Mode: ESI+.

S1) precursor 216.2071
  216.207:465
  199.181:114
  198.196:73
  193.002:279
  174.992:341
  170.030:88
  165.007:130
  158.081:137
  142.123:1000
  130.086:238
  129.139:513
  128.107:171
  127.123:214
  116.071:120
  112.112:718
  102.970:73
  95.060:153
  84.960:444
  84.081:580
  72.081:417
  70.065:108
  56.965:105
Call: Ion C11H26N3O+, likely [M+H]+ of C11H25N3O; structure open. tR 0.3 min.
Possible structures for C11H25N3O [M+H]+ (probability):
  CC(=O)CCNCCCCNCCCN (in silico): 0.07
  NCCCNCCCCNCCCC=O (in silico): 0.04
  other: 0.89
Assigned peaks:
  70.065 C4H8N+
  72.081 C4H10N+
  84.081 C5H10N+
  95.060 C5H7N2+
  112.112 C7H14N+
  127.123 C7H15N2+
  128.107 C7H14NO+
  129.139 C7H17N2+
  142.123 C8H16NO+
  198.196 C11H24N3+
  199.181 C11H23N2O+
  216.207 precursor

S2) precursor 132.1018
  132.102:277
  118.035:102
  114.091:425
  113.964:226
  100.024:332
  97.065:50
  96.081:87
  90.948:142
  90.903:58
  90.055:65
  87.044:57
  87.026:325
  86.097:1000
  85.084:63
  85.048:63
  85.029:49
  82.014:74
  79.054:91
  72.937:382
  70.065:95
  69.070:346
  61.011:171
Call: Composition C6H14NO2+; not identified further. tR 0.3 min.
Possible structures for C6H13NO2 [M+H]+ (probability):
  Isoleucine, CCC(C)C(N)C(=O)O: 0.07
  2-hydroxyhexanamide, CCCCC(O)C(N)=O: 0.03
  other: 0.90
Assigned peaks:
  69.070 C5H9+
  70.065 C4H8N+
  79.054 C6H7+
  86.097 C5H12N+
  87.044 C4H7O2+
  90.055 C3H8NO2+
  96.081 C6H10N+
  97.065 C6H9O+
  114.091 C6H12NO+
  132.102 precursor

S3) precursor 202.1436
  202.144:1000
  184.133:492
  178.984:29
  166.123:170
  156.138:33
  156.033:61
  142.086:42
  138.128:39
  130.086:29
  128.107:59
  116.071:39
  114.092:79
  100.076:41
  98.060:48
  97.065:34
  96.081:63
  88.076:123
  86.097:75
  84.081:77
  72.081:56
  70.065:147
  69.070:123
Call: Ion C10H20NO3+, likely [M+H]+ of C10H19NO3; structure open. tR 0.4 min.
Assigned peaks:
  69.070 C5H9+
  70.065 C4H8N+
  72.081 C4H10N+
  84.081 C5H10N+
  86.097 C5H12N+
  88.076 C4H10NO+
  96.081 C6H10N+
  97.065 C6H9O+
  98.060 C5H8NO+
  100.076 C5H10NO+
  114.092 C6H12NO+
  116.071 C5H10NO2+
  128.107 C7H14NO+
  130.086 C6H12NO2+
  138.128 C9H16N+
  142.086 C7H12NO2+
  156.138 C9H18NO+
  166.123 C10H16NO+
  184.133 C10H18NO2+
  202.144 precursor

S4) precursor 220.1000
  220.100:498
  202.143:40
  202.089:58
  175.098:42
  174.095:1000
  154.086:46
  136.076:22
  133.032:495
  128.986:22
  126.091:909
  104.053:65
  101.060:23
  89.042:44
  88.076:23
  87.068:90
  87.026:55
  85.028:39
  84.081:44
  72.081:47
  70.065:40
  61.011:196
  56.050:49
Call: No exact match. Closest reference: Methionine, CSCCC(N)C(=O)O ([M+H]+ 150.0583), shifted by +70.0419 (+C4H6O). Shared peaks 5, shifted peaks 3. Formula C9H17NO3S, [M+H]+. The formula is firmer than the structure. tR 0.4 min.
Assigned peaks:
  56.050 C3H6N+
  61.011 C2H5S+
  70.065 C4H8N+
  85.028 C4H5O2+
  87.026 C4H7S+
  104.053 C4H10NS+
  126.091 C7H12NO+
  133.032 C5H9O2S+
  154.086 C8H12NO2+
  174.095 C8H16NOS+
  220.100 precursor

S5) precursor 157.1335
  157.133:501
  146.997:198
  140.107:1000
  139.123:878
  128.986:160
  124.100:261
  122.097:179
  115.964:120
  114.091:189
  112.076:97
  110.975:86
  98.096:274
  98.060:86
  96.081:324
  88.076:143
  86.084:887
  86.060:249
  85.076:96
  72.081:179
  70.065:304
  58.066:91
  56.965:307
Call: Ion C8H17N2O+, likely [M+H]+ of C8H16N2O; structure open. tR 0.4 min.
Assigned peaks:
  58.066 C3H8N+
  70.065 C4H8N+
  72.081 C4H10N+
  85.076 C4H9N2+
  86.060 C4H8NO+
  88.076 C4H10NO+
  96.081 C6H10N+
  98.060 C5H8NO+
  98.096 C6H12N+
  112.076 C6H10NO+
  114.091 C6H12NO+
  122.097 C8H12N+
  139.123 C8H15N2+
  140.107 C8H14NO+
  157.133 precursor

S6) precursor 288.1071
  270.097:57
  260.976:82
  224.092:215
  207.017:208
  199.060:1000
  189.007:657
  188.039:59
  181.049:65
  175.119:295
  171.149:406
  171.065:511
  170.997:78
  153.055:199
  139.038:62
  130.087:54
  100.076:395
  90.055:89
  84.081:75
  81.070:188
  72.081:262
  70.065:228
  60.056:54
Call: Ion C12H18NO7+, likely [M+H]+ of C12H17NO7; structure open. tR 0.5 min.
Assigned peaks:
  70.065 C4H8N+
  72.081 C4H10N+
  81.070 C6H9+
  84.081 C5H10N+
  90.055 C3H8NO2+
  100.076 C5H10NO+
  130.087 C6H12NO2+
  139.038 C7H7O3+
  153.055 C8H9O3+
  171.065 C8H11O4+
  181.049 C9H9O4+
  199.060 C9H11O5+
  224.092 C11H14NO4+
  270.097 C12H16NO6+

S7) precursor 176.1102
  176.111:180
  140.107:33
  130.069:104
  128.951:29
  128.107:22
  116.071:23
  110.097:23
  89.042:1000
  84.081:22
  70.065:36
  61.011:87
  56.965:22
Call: Ion C8H18NOS+, likely [M+H]+ of C8H17NOS; structure open. tR 0.5 min.
Possible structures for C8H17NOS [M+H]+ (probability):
  N-(3-methylsulfanylpropyl)butanamide, CCCC(=O)NCCCSC: 0.15
  3-(3-methylsulfanylpropylamino)cyclobutan-1-ol, CSCCCNC1CC(O)C1: 0.10
  other: 0.75
Assigned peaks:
  61.011 C2H5S+
  89.042 C4H9S+
  130.069 C6H12NS+
  176.111 precursor

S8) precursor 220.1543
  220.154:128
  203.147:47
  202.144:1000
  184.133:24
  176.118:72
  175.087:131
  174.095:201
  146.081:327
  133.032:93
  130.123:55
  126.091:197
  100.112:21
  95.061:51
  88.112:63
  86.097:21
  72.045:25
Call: Ion C10H22NO4+, likely [M+H]+ of C10H21NO4; structure open. tR 0.5 min.
Assigned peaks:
  88.112 C5H14N+
  126.091 C7H12NO+
  130.123 C7H16NO+
  146.081 C6H12NO3+
  202.144 C10H20NO3+
  220.154 precursor

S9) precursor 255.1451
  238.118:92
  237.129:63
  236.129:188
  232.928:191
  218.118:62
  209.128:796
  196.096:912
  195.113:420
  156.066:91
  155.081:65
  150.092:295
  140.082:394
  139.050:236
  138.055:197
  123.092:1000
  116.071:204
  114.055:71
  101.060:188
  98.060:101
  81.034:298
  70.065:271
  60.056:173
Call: Composition C11H19N4O3+; not identified further. tR 0.5 min.
Assigned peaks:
  70.065 C4H8N+
  81.034 C5H5O+
  98.060 C5H8NO+
  101.060 C5H9O2+
  114.055 C5H8NO2+
  116.071 C5H10NO2+
  123.092 C7H11N2+
  138.055 C7H8NO2+
  139.050 C6H7N2O2+
  140.082 C6H10N3O+
  150.092 C9H12NO+
  155.081 C7H11N2O2+
  156.066 C7H10NO3+
  195.113 C10H15N2O2+
  196.096 C8H12N4O2+•
  238.118 C11H16N3O3+

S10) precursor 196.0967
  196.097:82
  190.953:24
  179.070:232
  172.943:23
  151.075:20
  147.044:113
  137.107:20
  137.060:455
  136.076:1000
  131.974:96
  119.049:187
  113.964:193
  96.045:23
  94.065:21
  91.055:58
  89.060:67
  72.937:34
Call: Tentative: Tyrosine methyl ester (C10H13NO3, [M+H]+), COC(=O)C(N)Cc1ccc(O)cc1, or a close isomer. May be an in-source fragment of S9. tR 0.5 min.
Assigned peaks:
  91.055 C7H7+
  119.049 C8H7O+
  136.076 C8H10NO+
  137.060 C8H9O2+
  147.044 C9H7O2+
  151.075 C9H11O2+
  179.070 C10H11O3+
  196.097 precursor

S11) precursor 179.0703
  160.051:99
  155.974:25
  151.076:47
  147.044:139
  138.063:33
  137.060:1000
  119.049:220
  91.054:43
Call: Composition C10H11O3+; not identified further. May be an in-source fragment of S10. tR 0.6 min.
Assigned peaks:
  91.054 C7H7+
  119.049 C8H7O+
  137.060 C8H9O2+
  147.044 C9H7O2+
  151.076 C9H11O2+

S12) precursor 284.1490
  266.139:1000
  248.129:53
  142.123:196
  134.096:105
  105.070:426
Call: Ion C14H22NO5+, likely [M+H]+ of C14H21NO5; structure open. tR 0.6 min.
Possible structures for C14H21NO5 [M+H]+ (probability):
  3,4,5,6-tetrahydroxy-2-(2-phenylethylamino)hexanal, O=CC(NCCc1ccccc1)C(O)C(O)C(O)CO: 0.37
  other: 0.63
Assigned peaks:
  105.070 C8H9+
  134.096 C9H12N+
  142.123 C8H16NO+
  248.129 C14H18NO3+
  266.139 C14H20NO4+

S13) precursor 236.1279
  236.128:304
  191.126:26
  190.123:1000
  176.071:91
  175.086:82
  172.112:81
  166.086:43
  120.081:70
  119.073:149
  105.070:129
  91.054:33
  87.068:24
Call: Ion C13H18NO3+, likely [M+H]+ of C13H17NO3; structure open. Likely class: Carboxylic acids and derivatives. tR 0.9 min.
Possible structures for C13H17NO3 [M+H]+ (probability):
  CC(=O)C(C)NC(Cc1ccccc1)C(=O)O (in silico): 0.19
  other: 0.81
Assigned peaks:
  105.070 C8H9+
  119.073 C8H9N+•
  120.081 C8H10N+
  166.086 C9H12NO2+
  172.112 C12H14N+
  176.071 C10H10NO2+
  190.123 C12H16NO+
  236.128 precursor

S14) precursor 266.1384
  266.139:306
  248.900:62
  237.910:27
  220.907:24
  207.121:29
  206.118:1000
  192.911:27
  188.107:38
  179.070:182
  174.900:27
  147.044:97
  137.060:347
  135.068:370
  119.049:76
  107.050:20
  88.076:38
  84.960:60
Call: Composition C14H20NO4+; not identified further. Likely class: Carboxylic acids and derivatives. tR 1.1 min.
Assigned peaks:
  119.049 C8H7O+
  135.068 C8H9NO+•
  137.060 C8H9O2+
  147.044 C9H7O2+
  179.070 C10H11O3+
  206.118 C12H16NO2+
  266.139 precursor

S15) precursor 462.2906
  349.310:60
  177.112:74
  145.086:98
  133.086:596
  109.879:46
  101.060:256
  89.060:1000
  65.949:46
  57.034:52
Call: Ion C19H44NO11+, likely [M+NH4]+ of C19H40O11; structure open. Likely class: Glycerolipids. tR 2.5 min.
Possible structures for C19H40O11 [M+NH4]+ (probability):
  OCCOCCOCCOCCOCC(O)COCCOCCOCCOCCO (in silico): 0.06
  OCCOCCOCCOCCOCCOCC(O)COCCOCCOCCO (in silico): 0.05
  other: 0.89
Assigned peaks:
  57.034 C3H5O+
  89.060 C4H9O2+
  101.060 C5H9O2+
  133.086 C6H13O3+
  145.086 C7H13O3+
  177.112 C8H17O4+

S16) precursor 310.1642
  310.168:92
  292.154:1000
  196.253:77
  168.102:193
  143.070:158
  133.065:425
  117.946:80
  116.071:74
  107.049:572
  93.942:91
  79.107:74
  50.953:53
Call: Ion formula probably C16H24NO5+. Likely class: Benzene and substituted derivatives. tR 2.5 min.
Assigned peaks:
  107.049 C7H7O+
  116.071 C5H10NO2+
  133.065 C9H9O+
  143.070 C7H11O3+
  168.102 C9H14NO2+
  292.154 C16H22NO4+
  310.168 precursor

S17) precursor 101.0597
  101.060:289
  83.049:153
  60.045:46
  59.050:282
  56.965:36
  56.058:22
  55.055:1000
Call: Composition C5H9O2+; not identified further. Likely class: Lactones. tR 2.6 min.
Assigned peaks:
  55.055 C4H7+
  59.050 C3H7O+
  83.049 C5H7O+
  101.060 precursor

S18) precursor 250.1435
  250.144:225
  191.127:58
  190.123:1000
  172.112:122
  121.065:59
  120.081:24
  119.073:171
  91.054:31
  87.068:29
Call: Composition C14H20NO3+; not identified further. Likely class: Carboxylic acids and derivatives. tR 2.6 min.
Assigned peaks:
  119.073 C8H9N+•
  121.065 C8H9O+
  172.112 C12H14N+
  190.123 C12H16NO+
  250.144 precursor

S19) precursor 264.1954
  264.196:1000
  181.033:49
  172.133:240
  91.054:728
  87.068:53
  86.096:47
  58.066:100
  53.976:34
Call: Ion C16H26NO2+, likely [M]+ of C16H26NO2; structure open. Likely class: Benzene and substituted derivatives. tR 2.7 min.
Possible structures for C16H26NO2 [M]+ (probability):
  C[N+](C)(CCCCCCC(=O)O)Cc1ccccc1 (in silico): 0.18
  other: 0.82
Assigned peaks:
  58.066 C3H8N+
  86.096 C5H12N+
  91.054 C7H7+
  172.133 C9H18NO2+
  264.196 precursor

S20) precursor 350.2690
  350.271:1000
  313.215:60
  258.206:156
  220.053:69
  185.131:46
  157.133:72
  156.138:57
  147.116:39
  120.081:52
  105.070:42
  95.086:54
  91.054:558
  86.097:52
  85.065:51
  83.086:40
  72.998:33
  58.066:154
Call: Ion C21H36NO3+, likely [M]+ of C21H36NO3; structure open. tR 2.9 min.
Possible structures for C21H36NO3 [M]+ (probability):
  C[N+](C)(CCCCCCCCCCC(O)C(=O)O)Cc1ccccc1 (in silico): 0.19
  other: 0.81
Assigned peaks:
  58.066 C3H8N+
  83.086 C6H11+
  85.065 C5H9O+
  86.097 C5H12N+
  91.054 C7H7+
  95.086 C7H11+
  105.070 C8H9+
  120.081 C8H10N+
  156.138 C9H18NO+
  258.206 C14H28NO3+
  350.271 precursor

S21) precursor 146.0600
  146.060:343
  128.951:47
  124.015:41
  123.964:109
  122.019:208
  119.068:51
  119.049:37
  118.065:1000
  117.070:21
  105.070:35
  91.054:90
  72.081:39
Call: Composition C9H8NO+; not identified further. Likely class: Indoles and derivatives. tR 3.0 min.
Assigned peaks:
  91.054 C7H7+
  118.065 C8H8N+
  146.060 precursor

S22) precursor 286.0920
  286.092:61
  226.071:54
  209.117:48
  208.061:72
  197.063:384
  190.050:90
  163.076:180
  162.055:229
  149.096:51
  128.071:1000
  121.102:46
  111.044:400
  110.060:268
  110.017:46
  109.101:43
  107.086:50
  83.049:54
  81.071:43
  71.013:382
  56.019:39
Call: Composition C12H16NO7+; not identified further. tR 3.1 min.
Assigned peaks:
  71.013 C3H3O2+
  81.071 C6H9+
  83.049 C5H7O+
  107.086 C8H11+
  109.101 C8H13+
  110.060 C6H8NO+
  111.044 C6H7O2+
  121.102 C9H13+
  128.071 C6H10NO2+
  149.096 C10H13O+
  162.055 C9H8NO2+
  163.076 C10H11O2+
  190.050 C10H8NO3+
  208.061 C10H10NO4+
  226.071 C10H12NO5+
  286.092 precursor

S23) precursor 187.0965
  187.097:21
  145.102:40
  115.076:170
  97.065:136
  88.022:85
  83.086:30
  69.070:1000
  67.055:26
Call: Composition C9H15O4+; not identified further. tR 3.3 min.
Assigned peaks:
  69.070 C5H9+
  97.065 C6H9O+
  115.076 C6H11O2+
  187.097 precursor

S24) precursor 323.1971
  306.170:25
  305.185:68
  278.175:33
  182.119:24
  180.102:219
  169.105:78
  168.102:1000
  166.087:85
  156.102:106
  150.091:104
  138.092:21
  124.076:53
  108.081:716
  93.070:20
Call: Ion formula probably C17H27N2O4+. tR 3.4 min.
Assigned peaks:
  108.081 C7H10N+
  124.076 C7H10NO+
  150.091 C9H12NO+
  156.102 C8H14NO2+
  166.087 C9H12NO2+
  168.102 C9H14NO2+
  180.102 C10H14NO2+
  305.185 C17H25N2O3+

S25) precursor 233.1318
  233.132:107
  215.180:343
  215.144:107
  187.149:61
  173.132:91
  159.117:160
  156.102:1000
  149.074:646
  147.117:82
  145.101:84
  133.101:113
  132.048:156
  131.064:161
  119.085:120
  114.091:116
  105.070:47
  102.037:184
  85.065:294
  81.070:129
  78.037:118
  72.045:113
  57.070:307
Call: Ion C10H21N2O2S+, likely [M+H]+ of C10H20N2O2S; structure open. Likely class: Carboxylic acids and derivatives. tR 3.8 min.
Possible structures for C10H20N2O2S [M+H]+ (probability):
  CCC(C)C(=O)NCCC(=O)NCCS (in silico): 0.15
  other: 0.85
Assigned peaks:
  57.070 C4H9+
  72.045 C3H6NO+
  78.037 C2H8NS+
  81.070 C6H9+
  85.065 C5H9O+
  102.037 C4H8NS+
  105.070 C8H9+
  114.091 C6H12NO+
  119.085 C9H11+
  131.064 C5H11N2S+
  132.048 C5H10NOS+
  133.101 C10H13+
  149.074 C5H13N2OS+
  156.102 C8H14NO2+
  233.132 precursor

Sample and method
Sample origin: Rattus norvegicus
Instrument: Q Exactive
Preparation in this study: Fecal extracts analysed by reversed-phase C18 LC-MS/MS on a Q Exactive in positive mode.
Run details: treatment: control diet; material: feces; setting: chronic disruption of rhythms
Data set: ONR Primary - Rat - fecal
Keywords: ONR, Stool, metabolomics, sleep, GNPS
